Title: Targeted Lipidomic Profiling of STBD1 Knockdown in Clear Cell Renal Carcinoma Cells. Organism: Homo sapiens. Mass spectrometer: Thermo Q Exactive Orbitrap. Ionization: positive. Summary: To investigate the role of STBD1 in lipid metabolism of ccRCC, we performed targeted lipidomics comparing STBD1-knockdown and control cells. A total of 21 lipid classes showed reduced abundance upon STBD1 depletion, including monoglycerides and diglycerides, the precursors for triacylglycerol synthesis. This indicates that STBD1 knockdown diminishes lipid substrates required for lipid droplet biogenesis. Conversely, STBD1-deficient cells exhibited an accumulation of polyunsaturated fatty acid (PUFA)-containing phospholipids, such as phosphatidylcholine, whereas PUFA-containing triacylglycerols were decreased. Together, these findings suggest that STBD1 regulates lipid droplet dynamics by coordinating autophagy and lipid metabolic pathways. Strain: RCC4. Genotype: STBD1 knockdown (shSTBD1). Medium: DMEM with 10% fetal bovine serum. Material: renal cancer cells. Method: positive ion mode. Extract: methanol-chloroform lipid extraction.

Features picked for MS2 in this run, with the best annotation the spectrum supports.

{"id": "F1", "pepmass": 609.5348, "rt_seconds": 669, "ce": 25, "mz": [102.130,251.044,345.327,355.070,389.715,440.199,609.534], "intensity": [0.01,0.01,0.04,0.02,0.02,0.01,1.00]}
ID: Unknown.

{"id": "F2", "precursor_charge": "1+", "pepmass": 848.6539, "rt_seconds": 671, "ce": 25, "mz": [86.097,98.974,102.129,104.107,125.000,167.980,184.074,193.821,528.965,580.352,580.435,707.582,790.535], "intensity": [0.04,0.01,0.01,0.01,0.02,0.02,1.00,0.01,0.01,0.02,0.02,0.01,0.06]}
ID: Main product ions: 184.074 C5H15NO4P+, 86.097 C5H12N+. [M+H]+ of PC O-42:6, C50H90NO7P (rule-based lipid annotation).

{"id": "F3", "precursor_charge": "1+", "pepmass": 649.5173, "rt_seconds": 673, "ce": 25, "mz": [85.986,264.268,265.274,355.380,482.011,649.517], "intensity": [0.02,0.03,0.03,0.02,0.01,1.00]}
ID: Unknown.

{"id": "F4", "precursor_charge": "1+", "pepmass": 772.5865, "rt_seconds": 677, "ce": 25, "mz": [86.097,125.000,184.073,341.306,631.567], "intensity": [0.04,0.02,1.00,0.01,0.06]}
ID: Fragment formulas: 184.073 C5H15NO4P+, 86.097 C5H12N+. Ion formula C43H83NO8P+; adduct and structure open. Class: Glycerophospholipids.

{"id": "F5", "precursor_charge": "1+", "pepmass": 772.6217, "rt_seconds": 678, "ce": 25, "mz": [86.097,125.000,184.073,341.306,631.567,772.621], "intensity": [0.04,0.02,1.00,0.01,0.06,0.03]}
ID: Level 3: PC O-36:2 | C44H86NO7P | [M+H]+.

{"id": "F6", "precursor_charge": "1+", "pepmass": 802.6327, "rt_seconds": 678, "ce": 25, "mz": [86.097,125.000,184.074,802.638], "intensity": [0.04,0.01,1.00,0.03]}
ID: Assigned ions: 184.074 C5H15NO4P+, 86.097 C5H12N+. Lipid PC 37:1 (C45H88NO8P, [M+H]+); chains and positions are not fixed.

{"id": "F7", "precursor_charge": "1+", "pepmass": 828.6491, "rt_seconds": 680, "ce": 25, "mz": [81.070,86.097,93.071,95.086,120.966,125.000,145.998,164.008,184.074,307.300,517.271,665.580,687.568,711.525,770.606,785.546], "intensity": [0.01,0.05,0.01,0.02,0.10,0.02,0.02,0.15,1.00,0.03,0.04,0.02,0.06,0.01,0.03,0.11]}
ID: Ion formula C47H91NO8P+; adduct and structure open. Class: Glycerophospholipids.

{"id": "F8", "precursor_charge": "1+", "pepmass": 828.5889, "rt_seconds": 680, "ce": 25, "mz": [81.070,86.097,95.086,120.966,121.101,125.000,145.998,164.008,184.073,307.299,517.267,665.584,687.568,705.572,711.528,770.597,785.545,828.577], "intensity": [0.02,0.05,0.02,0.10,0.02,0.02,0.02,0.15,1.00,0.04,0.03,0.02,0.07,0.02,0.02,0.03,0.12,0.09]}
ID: Ion formula C47H84NNaO7P+; adduct and structure open. Class: Glycerophospholipids. Another ion of the same compound would help confirm this.

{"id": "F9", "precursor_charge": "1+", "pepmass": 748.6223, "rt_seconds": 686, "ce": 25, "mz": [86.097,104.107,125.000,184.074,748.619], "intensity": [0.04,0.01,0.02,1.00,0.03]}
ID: Lipid PC O-34:0 (C42H86NO7P, [M+H]+); chains and positions are not fixed.

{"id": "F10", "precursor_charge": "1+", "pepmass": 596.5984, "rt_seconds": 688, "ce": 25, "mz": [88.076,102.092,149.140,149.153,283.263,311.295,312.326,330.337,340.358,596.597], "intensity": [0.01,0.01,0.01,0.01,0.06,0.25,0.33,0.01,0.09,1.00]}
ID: No annotation.

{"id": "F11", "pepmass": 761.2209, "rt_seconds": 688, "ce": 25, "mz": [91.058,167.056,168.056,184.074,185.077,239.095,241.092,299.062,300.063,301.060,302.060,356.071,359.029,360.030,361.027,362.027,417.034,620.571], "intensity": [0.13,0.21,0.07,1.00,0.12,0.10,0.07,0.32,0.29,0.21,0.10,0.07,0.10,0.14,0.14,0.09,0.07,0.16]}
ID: No confident match or formula.

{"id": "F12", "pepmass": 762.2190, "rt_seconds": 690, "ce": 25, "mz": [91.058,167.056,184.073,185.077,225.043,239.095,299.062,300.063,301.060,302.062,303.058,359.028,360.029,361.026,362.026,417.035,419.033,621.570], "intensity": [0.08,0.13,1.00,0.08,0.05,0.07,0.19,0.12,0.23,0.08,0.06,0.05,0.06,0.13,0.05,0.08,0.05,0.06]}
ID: No annotation.

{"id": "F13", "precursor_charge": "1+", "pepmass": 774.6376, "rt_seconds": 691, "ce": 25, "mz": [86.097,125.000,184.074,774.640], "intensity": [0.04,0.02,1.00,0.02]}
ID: Lipid PC O-36:1 (C44H88NO7P, [M+H]+); chains and positions are not fixed.

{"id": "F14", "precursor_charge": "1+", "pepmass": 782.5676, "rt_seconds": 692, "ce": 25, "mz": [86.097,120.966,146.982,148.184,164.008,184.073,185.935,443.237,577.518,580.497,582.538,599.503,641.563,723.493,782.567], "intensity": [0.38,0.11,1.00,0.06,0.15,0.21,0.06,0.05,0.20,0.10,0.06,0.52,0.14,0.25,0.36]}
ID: Peaks explained: 599.503 C37H68NaO4+, 577.518 C35H70NaO4+, 146.982 C2H5NaO4P+, 86.097 C5H12N+. Lipid PC 34:1 (C42H82NO8P, [M+Na]+); chains and positions are not fixed.

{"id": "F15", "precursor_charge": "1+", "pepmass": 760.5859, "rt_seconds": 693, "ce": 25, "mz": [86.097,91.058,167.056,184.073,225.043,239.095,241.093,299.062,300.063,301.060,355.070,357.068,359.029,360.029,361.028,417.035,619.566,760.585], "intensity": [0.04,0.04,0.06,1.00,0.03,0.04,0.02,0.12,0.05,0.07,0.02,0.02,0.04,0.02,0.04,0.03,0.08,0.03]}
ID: Ion formula C42H83NO8P+; adduct and structure open. Class: Glycerophospholipids.

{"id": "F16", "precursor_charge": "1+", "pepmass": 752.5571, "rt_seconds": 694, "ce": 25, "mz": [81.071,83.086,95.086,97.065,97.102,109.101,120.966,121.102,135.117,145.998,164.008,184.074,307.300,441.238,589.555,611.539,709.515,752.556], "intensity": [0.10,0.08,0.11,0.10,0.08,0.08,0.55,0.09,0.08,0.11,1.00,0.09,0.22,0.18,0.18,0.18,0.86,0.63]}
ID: Ion formula C41H80NNaO7P+; adduct and structure open. Class: Glycerophospholipids. Another ion of the same compound would help confirm this.

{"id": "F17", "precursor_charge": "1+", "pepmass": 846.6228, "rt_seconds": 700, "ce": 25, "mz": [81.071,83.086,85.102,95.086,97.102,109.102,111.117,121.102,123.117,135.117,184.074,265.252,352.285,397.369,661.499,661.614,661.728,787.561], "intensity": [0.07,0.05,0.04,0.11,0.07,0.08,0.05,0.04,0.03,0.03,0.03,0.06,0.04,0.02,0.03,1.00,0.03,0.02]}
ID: Assigned ions: 109.102 C8H13+, 95.086 C7H11+. PS 40:1, C46H88NO10P, [M+H]+; phosphatidylserine by its class-specific fragments.

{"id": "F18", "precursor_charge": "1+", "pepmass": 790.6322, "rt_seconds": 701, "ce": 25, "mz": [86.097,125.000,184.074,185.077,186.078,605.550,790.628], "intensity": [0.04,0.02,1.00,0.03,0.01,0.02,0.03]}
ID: PC 36:0, C44H88NO8P, [M+H]+; phosphatidylcholine by its class-specific fragments.

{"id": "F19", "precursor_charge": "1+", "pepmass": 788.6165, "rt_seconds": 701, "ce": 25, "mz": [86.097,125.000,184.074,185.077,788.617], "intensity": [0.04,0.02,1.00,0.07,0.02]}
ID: Lipid PC 36:1 (C44H86NO8P, [M+H]+); chains and positions are not fixed.

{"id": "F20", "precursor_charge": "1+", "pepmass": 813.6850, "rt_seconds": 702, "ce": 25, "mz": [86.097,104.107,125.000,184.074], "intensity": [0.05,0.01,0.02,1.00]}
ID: Assigned ions: 184.074 C5H15NO4P+, 86.097 C5H12N+. Lipid SM 42:2;O2 (C47H93N2O6P, [M+H]+); chains and positions are not fixed.

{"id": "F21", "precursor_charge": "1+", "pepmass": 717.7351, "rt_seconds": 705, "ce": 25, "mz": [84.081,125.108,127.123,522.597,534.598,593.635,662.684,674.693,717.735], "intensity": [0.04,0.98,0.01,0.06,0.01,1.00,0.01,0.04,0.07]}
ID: No confident match or formula.

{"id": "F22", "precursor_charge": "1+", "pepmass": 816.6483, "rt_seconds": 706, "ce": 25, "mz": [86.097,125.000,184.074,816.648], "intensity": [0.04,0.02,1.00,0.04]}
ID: Assigned ions: 184.074 C5H15NO4P+, 86.097 C5H12N+. C46H91NO8P+; most likely C46H90NO8P as [M+H]+. No structure assigned.

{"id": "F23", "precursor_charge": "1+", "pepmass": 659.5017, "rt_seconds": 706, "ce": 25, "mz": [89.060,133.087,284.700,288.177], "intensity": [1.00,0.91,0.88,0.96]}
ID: Ion formula probably C39H72KO5+.

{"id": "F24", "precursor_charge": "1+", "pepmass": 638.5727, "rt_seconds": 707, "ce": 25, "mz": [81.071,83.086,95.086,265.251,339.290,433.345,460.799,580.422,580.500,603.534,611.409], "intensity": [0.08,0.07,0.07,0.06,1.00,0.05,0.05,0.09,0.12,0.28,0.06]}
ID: Main product ions: 95.086 C7H11+, 81.071 C6H9+. Lipid: DG 18:1_18:1 (C39H72O5, [M+NH4]+). Chain lengths come from the fragments; sn-positions and double-bond positions are open.

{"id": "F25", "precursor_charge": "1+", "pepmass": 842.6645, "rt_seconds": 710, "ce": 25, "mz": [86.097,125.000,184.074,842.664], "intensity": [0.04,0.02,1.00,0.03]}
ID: Peaks explained: 184.074 C5H15NO4P+, 86.097 C5H12N+. C48H93NO8P+; most likely C48H92NO8P as [M+H]+. No structure assigned. Class: Glycerophospholipids.

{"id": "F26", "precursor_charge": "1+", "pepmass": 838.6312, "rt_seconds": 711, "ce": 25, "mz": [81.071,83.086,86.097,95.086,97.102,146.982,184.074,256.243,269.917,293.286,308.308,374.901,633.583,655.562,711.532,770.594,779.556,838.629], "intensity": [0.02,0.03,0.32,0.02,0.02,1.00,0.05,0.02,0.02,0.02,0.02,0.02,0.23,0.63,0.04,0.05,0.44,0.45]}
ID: Lipid PC 38:1 (C46H90NO8P, [M+Na]+); chains and positions are not fixed. Another ion of the same compound would help confirm this.

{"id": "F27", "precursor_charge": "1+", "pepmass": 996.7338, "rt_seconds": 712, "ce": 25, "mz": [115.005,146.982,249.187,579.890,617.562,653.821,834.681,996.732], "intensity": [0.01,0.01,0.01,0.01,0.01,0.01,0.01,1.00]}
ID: Lipid Hex2Cer 42:1;O2 (C54H103NO13, [M+Na]+); chains and positions are not fixed. Another ion of the same compound would help confirm this.

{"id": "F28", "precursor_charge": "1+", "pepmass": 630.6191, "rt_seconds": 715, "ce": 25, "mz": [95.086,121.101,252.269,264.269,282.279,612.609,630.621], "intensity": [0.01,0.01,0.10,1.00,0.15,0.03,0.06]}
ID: Cer 18:1;O2/24:1, C42H81NO3, [M+H-H2O]+; ceramide by its class-specific fragments. Double-bond positions are not determined.

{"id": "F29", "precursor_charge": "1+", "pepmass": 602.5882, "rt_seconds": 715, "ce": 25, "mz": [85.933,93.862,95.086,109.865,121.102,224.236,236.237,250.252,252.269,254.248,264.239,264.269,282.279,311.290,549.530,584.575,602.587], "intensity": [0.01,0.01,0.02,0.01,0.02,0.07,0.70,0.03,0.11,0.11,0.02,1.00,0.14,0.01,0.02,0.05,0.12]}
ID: Fragment formulas: 254.248 C16H32NO+, 252.269 C17H34N+, 236.237 C16H30N+. Fragments are those of a ceramide. Mass fits Cer 40:2;O2, C40H77NO3, as [M+H-H2O]+.
